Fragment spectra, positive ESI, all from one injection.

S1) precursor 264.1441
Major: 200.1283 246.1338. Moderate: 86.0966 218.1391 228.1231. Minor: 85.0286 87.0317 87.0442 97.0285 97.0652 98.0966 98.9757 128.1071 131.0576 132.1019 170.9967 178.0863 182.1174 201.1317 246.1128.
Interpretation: Likely formula C11H21NO6 ([M+H]+, ion C11H22NO6+). Class: Carboxylic acids and derivatives. tR 0.4 min.
Peak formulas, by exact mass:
- 86.0966 C5H12N+
- 87.0442 C4H7O2+
- 97.0285 C5H5O2+
- 97.0652 C6H9O+
- 98.0966 C6H12N+
- 132.1019 C6H14NO2+
- 178.0863 C10H12NO2+ loss of CH10O4
- 182.1174 C10H16NO2+ loss of CH6O4
- 200.1283 C10H18NO3+ loss of CH2O2 + H2O
- 218.1391 C10H20NO4+ loss of CH2O2
- 228.1231 C11H18NO4+ loss of 2 H2O
- 246.1338 C11H20NO5+ loss of H2O
Candidates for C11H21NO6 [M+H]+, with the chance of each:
- CC(C)CC(NCC(=O)C(O)C(O)CO)C(=O)O: 0.19
- CC(C)CC(NCC1(O)OCC(O)C1O)C(=O)O (in silico): 0.06
- not listed: 0.75

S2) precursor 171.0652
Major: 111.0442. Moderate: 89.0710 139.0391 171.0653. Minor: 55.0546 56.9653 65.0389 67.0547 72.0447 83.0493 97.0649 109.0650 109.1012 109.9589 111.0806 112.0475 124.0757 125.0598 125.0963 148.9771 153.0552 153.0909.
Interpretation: Likely formula C8H10O4 ([M+H]+, ion C8H11O4+). tR 0.7 min.
Peak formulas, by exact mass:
- 83.0493 C5H7O+ loss of C3H4O3
- 97.0649 C6H9O+ loss of C2H2O3
- 111.0442 C6H7O2+ loss of C2H4O2
- 125.0598 C7H9O2+ loss of CH2O2
- 139.0391 C7H7O3+ loss of CH4O
- 153.0552 C8H9O3+ loss of H2O
- 171.0653 precursor

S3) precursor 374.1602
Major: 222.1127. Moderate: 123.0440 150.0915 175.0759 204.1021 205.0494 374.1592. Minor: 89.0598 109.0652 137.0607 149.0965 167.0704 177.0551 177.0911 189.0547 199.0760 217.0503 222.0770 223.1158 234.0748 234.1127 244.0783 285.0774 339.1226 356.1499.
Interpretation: Likely formula C20H23NO6 ([M+H]+, ion C20H24NO6+). tR 2.5 min.
Peak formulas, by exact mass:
- 89.0598 C4H9O2+
- 123.0440 C7H7O2+
- 137.0607 C8H9O2+
- 150.0915 C9H12NO+
- 167.0704 C9H11O3+
- 175.0759 C11H11O2+
- 177.0551 C10H9O3+
- 177.0911 C11H13O2+
- 189.0547 C11H9O3+
- 204.1021 C12H14NO2+
- 205.0494 C11H9O4+
- 217.0503 C12H9O4+
- 222.0770 C11H12NO4+
- 222.1127 C12H16NO3+
- 234.1127 C13H16NO3+
- 339.1226 C20H19O5+ loss of H2O + NH3
- 356.1499 C20H22NO5+ loss of H2O
- 374.1592 precursor

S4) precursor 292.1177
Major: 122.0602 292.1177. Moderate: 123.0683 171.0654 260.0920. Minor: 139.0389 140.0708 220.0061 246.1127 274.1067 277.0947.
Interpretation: Ion formula C15H18NO5+; adduct and structure open. tR 0.4 min.
Peak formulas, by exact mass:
- 122.0602 C7H8NO+
- 123.0683 C7H9NO+•
- 139.0389 C7H7O3+
- 140.0708 C7H10NO2+
- 171.0654 C8H11O4+
- 246.1127 C14H16NO3+ loss of CH2O2
- 260.0920 C14H14NO4+ loss of CH4O
- 274.1067 C15H16NO4+ loss of H2O
- 292.1177 precursor

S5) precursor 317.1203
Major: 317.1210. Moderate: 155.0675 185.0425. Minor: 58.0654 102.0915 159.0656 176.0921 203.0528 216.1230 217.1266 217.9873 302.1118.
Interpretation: Likely formula C12H22O8 ([M+Na]+, ion C12H22NaO8+). tR 1.5 min.
Peak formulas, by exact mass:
- 155.0675 C6H12NaO3+
- 159.0656 C7H11O4+
- 185.0425 C6H10NaO5+
- 203.0528 C6H12NaO6+
- 317.1210 precursor

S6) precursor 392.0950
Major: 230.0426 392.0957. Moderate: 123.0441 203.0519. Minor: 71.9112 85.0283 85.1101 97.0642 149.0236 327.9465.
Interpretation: Likely formula C16H19NO9 ([M+Na]+, ion C16H19NNaO9+). tR 0.5 min.
Peak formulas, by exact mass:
- 85.0283 C4H5O2+
- 123.0441 C7H7O2+
- 149.0236 C8H5O3+
- 203.0519 C6H12NaO6+
- 230.0426 C10H9NNaO4+
- 392.0957 precursor
Candidates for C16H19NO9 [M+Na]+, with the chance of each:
- O=C(O)CC1(OC2OC(CO)C(O)C(O)C2O)C(=O)Nc2ccccc21: 0.15
- not listed: 0.85

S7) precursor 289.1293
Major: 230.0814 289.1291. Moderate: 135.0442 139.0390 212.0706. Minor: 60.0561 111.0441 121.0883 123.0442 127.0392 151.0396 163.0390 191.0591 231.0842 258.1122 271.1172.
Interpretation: Likely formula C14H16N4O3 ([M+H]+, ion C14H17N4O3+). tR 0.6 min.
Peak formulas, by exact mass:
- 111.0441 C6H7O2+
- 123.0442 C7H7O2+
- 127.0392 C6H7O3+
- 135.0442 C8H7O2+
- 139.0390 C7H7O3+
- 151.0396 C8H7O3+
- 163.0390 C9H7O3+
- 212.0706 C13H10NO2+ loss of CH7N3O
- 230.0814 C13H12NO3+ loss of CH5N3
- 289.1291 precursor

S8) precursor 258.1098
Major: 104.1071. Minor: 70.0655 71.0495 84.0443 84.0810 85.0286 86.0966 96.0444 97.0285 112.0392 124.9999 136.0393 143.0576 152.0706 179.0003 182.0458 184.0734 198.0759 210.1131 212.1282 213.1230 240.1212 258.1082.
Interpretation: Ion formula C8H21NO6P+; adduct and structure open. tR 0.3 min.
Peak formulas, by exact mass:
- 70.0655 C4H8N+
- 71.0495 C4H7O+
- 84.0810 C5H10N+
- 85.0286 C4H5O2+
- 86.0966 C5H12N+
- 96.0444 C5H6NO+
- 97.0285 C5H5O2+
- 104.1071 C5H14NO+
- 112.0392 C5H6NO2+
- 124.9999 C2H6O4P+
- 152.0706 C8H10NO2+
- 184.0734 C5H15NO4P+ loss of C3H6O2
- 258.1082 precursor

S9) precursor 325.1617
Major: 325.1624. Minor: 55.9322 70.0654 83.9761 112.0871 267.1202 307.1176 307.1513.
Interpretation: Level 4: C13H20N6O4 | [M+H]+. tR 1.5 min.
Peak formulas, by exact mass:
- 70.0654 C4H8N+
- 112.0871 C5H10N3+
- 267.1202 C10H15N6O3+ loss of C3H6O
- 307.1513 C13H19N6O3+ loss of H2O
- 325.1624 precursor

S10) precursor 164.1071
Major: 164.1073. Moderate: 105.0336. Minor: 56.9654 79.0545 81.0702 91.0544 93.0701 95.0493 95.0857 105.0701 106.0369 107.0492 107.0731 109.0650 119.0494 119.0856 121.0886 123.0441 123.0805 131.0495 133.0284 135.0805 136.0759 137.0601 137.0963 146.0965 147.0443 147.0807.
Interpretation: Likely formula C10H13NO ([M+H]+, ion C10H14NO+). tR 0.4 min.
Peak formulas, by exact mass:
- 79.0545 C6H7+ loss of C4H7NO
- 81.0702 C6H9+ loss of C4H5NO
- 91.0544 C7H7+ loss of C3H7NO
- 93.0701 C7H9+ loss of C3H5NO
- 95.0493 C6H7O+ loss of C4H7N
- 95.0857 C7H11+ loss of C3H3NO
- 105.0336 C7H5O+ loss of C3H9N
- 105.0701 C8H9+ loss of C2H5NO
- 107.0492 C7H7O+ loss of C3H7N
- 107.0731 C7H9N+•
- 109.0650 C7H9O+ loss of C3H5N
- 119.0494 C8H7O+ loss of C2H7N
- 119.0856 C9H11+ loss of CH3NO
- 123.0805 C8H11O+ loss of C2H3N
- 135.0805 C9H11O+ loss of CH3N
- 136.0759 C8H10NO+ loss of C2H4
- 137.0963 C9H13O+ loss of HCN
- 146.0965 C10H12N+ loss of H2O
- 147.0807 C10H11O+ loss of NH3
- 164.1073 precursor

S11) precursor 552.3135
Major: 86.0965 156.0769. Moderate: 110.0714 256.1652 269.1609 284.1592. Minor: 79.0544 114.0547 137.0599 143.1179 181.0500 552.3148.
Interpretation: Ion formula C25H42N7O7+; adduct and structure open. Class: Polypeptides. tR 2.9 min.
Peak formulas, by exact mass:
- 86.0965 C5H12N+
- 110.0714 C5H8N3+
- 114.0547 C5H8NO2+
- 143.1179 C7H15N2O+
- 156.0769 C6H10N3O2+
- 256.1652 C12H22N3O3+
- 269.1609 C12H21N4O3+
- 284.1592 C11H20N6O3+•
- 552.3148 precursor

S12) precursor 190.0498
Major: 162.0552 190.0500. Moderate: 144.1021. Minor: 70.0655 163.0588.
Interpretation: Likely formula C10H7NO3 ([M+H]+, ion C10H8NO3+). Class: Quinolines and derivatives. tR 0.4 min.
Peak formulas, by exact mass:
- 162.0552 C9H8NO2+ loss of CO
- 190.0500 precursor
Candidates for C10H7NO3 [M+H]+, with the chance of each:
- Kynurenic acid, O=C(O)c1cc(=O)c2ccccc2[nH]1: 0.30
- 8-hydroxy-2-quinolinecarboxylic acid, O=C(O)c1ccc2cccc(O)c2n1: 0.04
- not listed: 0.66

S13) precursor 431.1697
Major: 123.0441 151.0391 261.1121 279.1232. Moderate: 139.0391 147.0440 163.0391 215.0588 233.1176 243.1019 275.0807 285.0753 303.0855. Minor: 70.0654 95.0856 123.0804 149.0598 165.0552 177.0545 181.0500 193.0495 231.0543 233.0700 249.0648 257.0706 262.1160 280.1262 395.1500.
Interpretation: Likely formula C23H26O8 ([M+H]+, ion C23H27O8+). tR 2.7 min.
Peak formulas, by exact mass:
- 123.0441 C7H7O2+
- 123.0804 C8H11O+
- 139.0391 C7H7O3+
- 147.0440 C9H7O2+
- 151.0391 C8H7O3+
- 163.0391 C9H7O3+
- 165.0552 C9H9O3+
- 181.0500 C9H9O4+
- 193.0495 C10H9O4+
- 233.1176 C14H17O3+
- 243.1019 C15H15O3+
- 261.1121 C15H17O4+
- 279.1232 C15H19O5+
- 285.0753 C16H13O5+
- 303.0855 C16H15O6+
- 395.1500 C23H23O6+ loss of 2 H2O

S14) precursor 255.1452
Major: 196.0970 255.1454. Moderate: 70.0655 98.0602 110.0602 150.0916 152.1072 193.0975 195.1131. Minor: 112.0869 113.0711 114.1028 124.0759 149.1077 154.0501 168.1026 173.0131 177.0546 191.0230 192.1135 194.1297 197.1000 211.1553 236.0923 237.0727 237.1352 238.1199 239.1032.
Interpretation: Likely formula C11H18N4O3 ([M+H]+, ion C11H19N4O3+). Class: Carboxylic acids and derivatives. tR 0.5 min.
Peak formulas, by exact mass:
- 70.0655 C4H8N+
- 98.0602 C5H8NO+
- 110.0602 C6H8NO+
- 112.0869 C5H10N3+
- 113.0711 C5H9N2O+
- 114.1028 C5H12N3+
- 124.0759 C7H10NO+
- 149.1077 C9H13N2+
- 150.0916 C9H12NO+
- 152.1072 C9H14NO+
- 154.0501 C7H8NO3+
- 168.1026 C9H14NO2+ loss of C2H5N3O
- 192.1135 C10H14N3O+ loss of CH5NO2
- 193.0975 C10H13N2O2+ loss of CH6N2O
- 194.1297 C10H16N3O+ loss of CH3NO2
- 195.1131 C10H15N2O2+ loss of CH4N2O
- 196.0970 C10H14NO3+ loss of CH5N3
- 211.1553 C10H19N4O+ loss of CO2
- 237.1352 C11H17N4O2+ loss of H2O
- 255.1454 precursor

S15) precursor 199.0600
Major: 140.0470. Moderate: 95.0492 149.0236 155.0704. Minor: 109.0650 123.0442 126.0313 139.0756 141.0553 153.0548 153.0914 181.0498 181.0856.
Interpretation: Likely formula C9H10O5 ([M+H]+, ion C9H11O5+). Class: Benzene and substituted derivatives. tR 0.8 min.
Peak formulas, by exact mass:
- 95.0492 C6H7O+
- 123.0442 C7H7O2+ loss of C2H4O3
- 140.0470 C7H8O3+•
- 141.0553 C7H9O3+ loss of C2H2O2
- 149.0236 C8H5O3+ loss of CH6O2
- 153.0548 C8H9O3+ loss of CH2O2
- 155.0704 C8H11O3+ loss of CO2
- 181.0498 C9H9O4+ loss of H2O
Candidates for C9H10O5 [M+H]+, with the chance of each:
- Syringic acid, COc1cc(C(=O)O)cc(OC)c1O: 0.12
- 3-Hydroxy-4,5-dimethoxybenzoic acid, COc1cc(C(=O)O)cc(O)c1OC: 0.09
- not listed: 0.79

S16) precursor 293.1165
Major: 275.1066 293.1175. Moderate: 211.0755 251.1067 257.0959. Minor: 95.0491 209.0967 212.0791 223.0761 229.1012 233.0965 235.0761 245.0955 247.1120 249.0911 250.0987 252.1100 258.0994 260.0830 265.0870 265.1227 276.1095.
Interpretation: Ion formula C19H17O3+; adduct and structure open. tR 2.3 min.
Peak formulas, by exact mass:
- 95.0491 C6H7O+
- 209.0967 C15H13O+ loss of C4H4O2
- 211.0755 C14H11O2+ loss of C5H6O
- 223.0761 C15H11O2+ loss of C4H6O
- 229.1012 C18H13+ loss of CH2O2 + H2O
- 233.0965 C17H13O+ loss of C2H4O2
- 235.0761 C16H11O2+ loss of C3H6O
- 247.1120 C18H15O+ loss of CH2O2
- 249.0911 C17H13O2+ loss of C2H4O
- 251.1067 C17H15O2+ loss of C2H2O
- 257.0959 C19H13O+ loss of 2 H2O
- 265.1227 C18H17O2+ loss of CO
- 275.1066 C19H15O2+ loss of H2O
- 293.1175 precursor
Candidates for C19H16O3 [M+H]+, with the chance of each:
- O=C1C=CC=Cc2ccc(O)c(c2)-c2cc(ccc2O)CC1 (in silico): 0.13
- O=C1C=CC=CCc2ccc(O)c(c2)-c2cc(ccc2O)C1 (in silico): 0.04
- not listed: 0.83

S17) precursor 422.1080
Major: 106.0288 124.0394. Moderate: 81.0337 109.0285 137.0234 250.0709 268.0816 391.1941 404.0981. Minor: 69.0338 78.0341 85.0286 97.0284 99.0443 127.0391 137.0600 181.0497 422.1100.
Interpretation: Ion formula C19H20NO10+; adduct and structure open. tR 2.5 min.
Peak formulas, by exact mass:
- 69.0338 C4H5O+
- 78.0341 C5H4N+
- 81.0337 C5H5O+
- 85.0286 C4H5O2+
- 97.0284 C5H5O2+
- 99.0443 C5H7O2+
- 106.0288 C6H4NO+
- 109.0285 C6H5O2+
- 124.0394 C6H6NO2+
- 127.0391 C6H7O3+
- 137.0234 C7H5O3+
- 137.0600 C8H9O2+
- 181.0497 C9H9O4+
- 250.0709 C12H12NO5+
- 268.0816 C12H14NO6+
- 404.0981 C19H18NO9+ loss of H2O
- 422.1100 precursor

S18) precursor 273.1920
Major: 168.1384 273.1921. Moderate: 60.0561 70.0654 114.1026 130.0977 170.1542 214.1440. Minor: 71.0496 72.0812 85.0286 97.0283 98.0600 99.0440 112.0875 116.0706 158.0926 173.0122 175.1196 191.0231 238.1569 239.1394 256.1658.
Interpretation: Likely formula C12H24N4O3 ([M+H]+, ion C12H25N4O3+). Class: Carboxylic acids and derivatives. tR 0.5 min.
Peak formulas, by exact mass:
- 70.0654 C4H8N+
- 72.0812 C4H10N+
- 85.0286 C4H5O2+
- 98.0600 C5H8NO+
- 99.0440 C5H7O2+
- 112.0875 C5H10N3+
- 114.1026 C5H12N3+
- 116.0706 C5H10NO2+
- 130.0977 C5H12N3O+
- 158.0926 C6H12N3O2+
- 168.1384 C10H18NO+
- 170.1542 C10H20NO+
- 214.1440 C11H20NO3+ loss of CH5N3
- 256.1658 C12H22N3O3+ loss of NH3
- 273.1921 precursor

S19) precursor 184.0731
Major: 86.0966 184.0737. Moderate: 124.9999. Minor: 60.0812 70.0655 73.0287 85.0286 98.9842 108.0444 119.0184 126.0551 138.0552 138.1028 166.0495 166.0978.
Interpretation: Ion formula C5H15NO4P+; adduct and structure open. Class: Organonitrogen compounds. tR 0.3 min.
Peak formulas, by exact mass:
- 60.0812 C3H10N+
- 70.0655 C4H8N+
- 86.0966 C5H12N+ loss of H3PO4
- 124.9999 C2H6O4P+ loss of C3H9N
- 184.0737 precursor

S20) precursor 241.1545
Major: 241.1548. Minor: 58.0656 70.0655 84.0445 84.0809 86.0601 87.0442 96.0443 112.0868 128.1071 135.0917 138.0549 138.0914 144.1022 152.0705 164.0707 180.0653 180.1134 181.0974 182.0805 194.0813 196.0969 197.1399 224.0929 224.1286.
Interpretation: Ion formula C12H21N2O3+; adduct and structure open. tR 0.3 min.
Peak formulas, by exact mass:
- 58.0656 C3H8N+
- 70.0655 C4H8N+
- 84.0445 C4H6NO+
- 84.0809 C5H10N+
- 86.0601 C4H8NO+
- 87.0442 C4H7O2+
- 96.0443 C5H6NO+
- 128.1071 C7H14NO+
- 135.0917 C8H11N2+
- 138.0549 C7H8NO2+
- 138.0914 C8H12NO+
- 144.1022 C7H14NO2+ loss of C5H7NO
- 152.0705 C8H10NO2+ loss of C4H11NO
- 164.0707 C9H10NO2+ loss of C3H11NO
- 181.0974 C9H13N2O2+ loss of C3H8O
- 182.0805 C9H12NO3+ loss of C3H9N
- 196.0969 C10H14NO3+ loss of C2H7N
- 224.1286 C12H18NO3+ loss of NH3
- 241.1548 precursor

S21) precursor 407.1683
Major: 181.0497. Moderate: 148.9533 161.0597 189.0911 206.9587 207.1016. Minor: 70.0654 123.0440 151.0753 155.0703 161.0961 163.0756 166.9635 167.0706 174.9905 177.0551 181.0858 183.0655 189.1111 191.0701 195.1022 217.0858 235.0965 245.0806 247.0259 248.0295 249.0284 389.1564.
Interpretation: Likely formula C21H26O8 ([M+H]+, ion C21H27O8+). tR 2.7 min.
Peak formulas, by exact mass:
- 123.0440 C7H7O2+
- 151.0753 C9H11O2+
- 155.0703 C8H11O3+
- 161.0597 C10H9O2+
- 161.0961 C11H13O+
- 163.0756 C10H11O2+
- 167.0706 C9H11O3+
- 177.0551 C10H9O3+
- 181.0497 C9H9O4+
- 181.0858 C10H13O3+
- 183.0655 C9H11O4+
- 189.0911 C12H13O2+
- 191.0701 C11H11O3+
- 195.1022 C11H15O3+
- 207.1016 C12H15O3+
- 217.0858 C13H13O3+
- 235.0965 C13H15O4+
- 245.0806 C14H13O4+

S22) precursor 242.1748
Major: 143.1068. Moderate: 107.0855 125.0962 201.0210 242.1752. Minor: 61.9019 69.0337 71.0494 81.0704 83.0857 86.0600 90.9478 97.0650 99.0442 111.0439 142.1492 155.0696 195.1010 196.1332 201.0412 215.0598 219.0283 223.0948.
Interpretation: Ion formula C13H24NO3+; adduct and structure open. tR 1.8 min.
Peak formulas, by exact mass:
- 69.0337 C4H5O+
- 71.0494 C4H7O+
- 81.0704 C6H9+
- 83.0857 C6H11+
- 86.0600 C4H8NO+
- 97.0650 C6H9O+
- 99.0442 C5H7O2+
- 107.0855 C8H11+
- 111.0439 C6H7O2+
- 125.0962 C8H13O+
- 143.1068 C8H15O2+ loss of C5H9NO
- 155.0696 C8H11O3+ loss of C5H13N
- 196.1332 C11H18NO2+ loss of C2H6O
- 242.1752 precursor

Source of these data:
MS platform: Q Exactive
Method: C18 RP-UHPLC Q Exactive positive
Run type: blank
Data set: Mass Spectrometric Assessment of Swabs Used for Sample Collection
